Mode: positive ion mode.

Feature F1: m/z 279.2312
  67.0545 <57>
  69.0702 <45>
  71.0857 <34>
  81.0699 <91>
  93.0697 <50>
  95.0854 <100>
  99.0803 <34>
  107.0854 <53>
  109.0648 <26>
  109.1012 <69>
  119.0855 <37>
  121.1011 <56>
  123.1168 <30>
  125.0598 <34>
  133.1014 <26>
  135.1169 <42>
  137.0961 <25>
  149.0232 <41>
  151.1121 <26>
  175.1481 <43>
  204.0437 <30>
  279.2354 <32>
The ion is C18H31O2+. Observed at 267 s.
Annotated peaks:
  67.0545 = C5H7+
  69.0702 = C5H9+
  71.0857 = C5H11+
  81.0699 = C6H9+
  93.0697 = C7H9+
  95.0854 = C7H11+
  99.0803 = C6H11O+
  107.0854 = C8H11+
  109.0648 = C7H9O+
  109.1012 = C8H13+
  119.0855 = C9H11+
  123.1168 = C9H15+
  125.0598 = C7H9O2+
  135.1169 = C10H15+
  137.0961 = C9H13O+
  151.1121 = C10H15O+
  175.1481 = C13H19+

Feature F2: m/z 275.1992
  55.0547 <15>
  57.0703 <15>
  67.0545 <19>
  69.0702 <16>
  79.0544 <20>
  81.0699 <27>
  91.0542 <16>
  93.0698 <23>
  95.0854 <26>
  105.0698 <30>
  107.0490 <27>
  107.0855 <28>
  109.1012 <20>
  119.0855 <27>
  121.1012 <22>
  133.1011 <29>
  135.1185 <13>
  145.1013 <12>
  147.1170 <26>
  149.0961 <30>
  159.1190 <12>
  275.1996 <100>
The ion is C18H27O2+. May be an in-source fragment. Observed at 268 s.
Annotated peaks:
  55.0547 = C4H7+
  57.0703 = C4H9+
  67.0545 = C5H7+
  69.0702 = C5H9+
  79.0544 = C6H7+
  81.0699 = C6H9+
  91.0542 = C7H7+
  93.0698 = C7H9+
  95.0854 = C7H11+
  105.0698 = C8H9+
  107.0490 = C7H7O+
  107.0855 = C8H11+
  109.1012 = C8H13+
  119.0855 = C9H11+
  145.1013 = C11H13+
  147.1170 = C11H15+
  275.1996 = precursor

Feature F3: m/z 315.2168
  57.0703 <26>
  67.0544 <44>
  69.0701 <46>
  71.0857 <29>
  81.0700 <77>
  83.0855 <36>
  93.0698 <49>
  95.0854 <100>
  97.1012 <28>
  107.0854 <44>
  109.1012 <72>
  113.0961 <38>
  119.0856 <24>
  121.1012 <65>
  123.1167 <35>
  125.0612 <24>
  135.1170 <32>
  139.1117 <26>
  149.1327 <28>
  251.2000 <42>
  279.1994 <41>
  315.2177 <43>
The ion is C17H31O5+. Observed at 271 s.
Annotated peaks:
  57.0703 = C4H9+
  67.0544 = C5H7+
  69.0701 = C5H9+
  71.0857 = C5H11+
  81.0700 = C6H9+
  83.0855 = C6H11+
  93.0698 = C7H9+
  95.0854 = C7H11+
  97.1012 = C7H13+
  107.0854 = C8H11+
  109.1012 = C8H13+
  113.0961 = C7H13O+
  119.0856 = C9H11+
  123.1167 = C9H15+
  135.1170 = C10H15+
  139.1117 = C9H15O+
  149.1327 = C11H17+
  251.2000 = C16H27O2+ loss of CH2O2 + H2O
  315.2177 = precursor

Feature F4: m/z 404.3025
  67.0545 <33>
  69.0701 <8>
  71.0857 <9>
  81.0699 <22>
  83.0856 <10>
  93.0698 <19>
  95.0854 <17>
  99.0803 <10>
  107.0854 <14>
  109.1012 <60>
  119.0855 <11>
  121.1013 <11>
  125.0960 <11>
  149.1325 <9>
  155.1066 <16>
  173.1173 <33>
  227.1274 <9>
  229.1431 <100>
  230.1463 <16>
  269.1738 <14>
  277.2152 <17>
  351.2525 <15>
C21H42NO6+; most likely C21H38O6 as [M+NH4]+. No structure assigned. Observed at 271 s.
Annotated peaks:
  67.0545 = C5H7+
  69.0701 = C5H9+
  71.0857 = C5H11+
  81.0699 = C6H9+
  83.0856 = C6H11+
  93.0698 = C7H9+
  95.0854 = C7H11+
  99.0803 = C6H11O+
  107.0854 = C8H11+
  109.1012 = C8H13+
  119.0855 = C9H11+
  149.1325 = C11H17+
  155.1066 = C9H15O2+
  173.1173 = C9H17O3+
  229.1431 = C12H21O4+
  277.2152 = C18H29O2+
  351.2525 = C21H35O4+ loss of 2 H2O + NH3

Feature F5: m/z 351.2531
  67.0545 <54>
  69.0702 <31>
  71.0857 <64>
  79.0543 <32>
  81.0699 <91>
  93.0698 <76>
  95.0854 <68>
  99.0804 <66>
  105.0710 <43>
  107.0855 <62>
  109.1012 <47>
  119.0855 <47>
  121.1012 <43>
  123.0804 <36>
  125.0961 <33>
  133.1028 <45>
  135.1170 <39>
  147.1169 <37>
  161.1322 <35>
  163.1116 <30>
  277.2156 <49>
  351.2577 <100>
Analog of FA 18:3;O; mass difference +56.0262, +C3H4O. Formula C21H34O4, [M+H]+. Treat the relationship as a lead only. May be an in-source fragment of F4. Observed at 272 s.
Annotated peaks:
  67.0545 = C5H7+
  69.0702 = C5H9+
  71.0857 = C5H11+
  79.0543 = C6H7+
  81.0699 = C6H9+
  93.0698 = C7H9+
  95.0854 = C7H11+
  99.0804 = C6H11O+
  105.0710 = C8H9+
  107.0855 = C8H11+
  109.1012 = C8H13+
  119.0855 = C9H11+
  135.1170 = C10H15+
  147.1169 = C11H15+
  161.1322 = C12H17+
  163.1116 = C11H15O+
  277.2156 = C18H29O2+ loss of C3H6O2

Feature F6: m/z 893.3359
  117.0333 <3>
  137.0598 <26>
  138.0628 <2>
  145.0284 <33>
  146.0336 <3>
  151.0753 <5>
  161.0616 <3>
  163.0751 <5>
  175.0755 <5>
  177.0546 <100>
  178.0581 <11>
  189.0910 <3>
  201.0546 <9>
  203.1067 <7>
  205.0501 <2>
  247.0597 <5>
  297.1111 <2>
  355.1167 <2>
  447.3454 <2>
The ion is C50H53O15+. Observed at 275 s.
Annotated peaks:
  137.0598 = C8H9O2+
  145.0284 = C9H5O2+
  151.0753 = C9H11O2+
  163.0751 = C10H11O2+
  175.0755 = C11H11O2+
  177.0546 = C10H9O3+
  201.0546 = C12H9O3+
  203.1067 = C13H15O2+
  247.0597 = C13H11O5+

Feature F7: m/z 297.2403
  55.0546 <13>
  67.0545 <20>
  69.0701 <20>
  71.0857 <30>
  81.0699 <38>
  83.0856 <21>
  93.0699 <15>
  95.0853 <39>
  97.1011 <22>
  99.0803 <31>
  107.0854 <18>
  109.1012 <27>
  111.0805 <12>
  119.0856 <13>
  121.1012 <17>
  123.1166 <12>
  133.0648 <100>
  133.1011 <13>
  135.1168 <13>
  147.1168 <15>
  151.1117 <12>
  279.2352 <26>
The ion is C18H33O3+. Observed at 281 s.
Annotated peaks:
  55.0546 = C4H7+
  67.0545 = C5H7+
  69.0701 = C5H9+
  71.0857 = C5H11+
  81.0699 = C6H9+
  83.0856 = C6H11+
  93.0699 = C7H9+
  95.0853 = C7H11+
  97.1011 = C7H13+
  99.0803 = C6H11O+
  107.0854 = C8H11+
  109.1012 = C8H13+
  111.0805 = C7H11O+
  119.0856 = C9H11+
  123.1166 = C9H15+
  133.0648 = C9H9O+
  135.1168 = C10H15+
  147.1168 = C11H15+
  151.1117 = C10H15O+

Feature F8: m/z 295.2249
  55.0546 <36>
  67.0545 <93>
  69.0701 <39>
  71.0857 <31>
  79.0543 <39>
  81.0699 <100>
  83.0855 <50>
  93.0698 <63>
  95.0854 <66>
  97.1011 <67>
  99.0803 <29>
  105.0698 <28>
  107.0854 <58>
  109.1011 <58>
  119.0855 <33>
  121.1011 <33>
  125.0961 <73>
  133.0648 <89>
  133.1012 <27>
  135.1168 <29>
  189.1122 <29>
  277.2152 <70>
The ion is C18H31O3+. Observed at 282 s.
Annotated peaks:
  55.0546 = C4H7+
  67.0545 = C5H7+
  69.0701 = C5H9+
  71.0857 = C5H11+
  79.0543 = C6H7+
  81.0699 = C6H9+
  83.0855 = C6H11+
  93.0698 = C7H9+
  95.0854 = C7H11+
  97.1011 = C7H13+
  99.0803 = C6H11O+
  105.0698 = C8H9+
  107.0854 = C8H11+
  109.1011 = C8H13+
  119.0855 = C9H11+
  133.0648 = C9H9O+
  135.1168 = C10H15+
  277.2152 = C18H29O2+ loss of H2O

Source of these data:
Organism: Homo sapiens
Mass spectrometer: Q Exactive
Preparation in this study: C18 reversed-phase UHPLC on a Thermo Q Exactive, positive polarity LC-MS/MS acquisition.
Method: C18 RP-UHPLC, positive mode, Q Exactive
Material: feces
Study: ONR HumanStudy
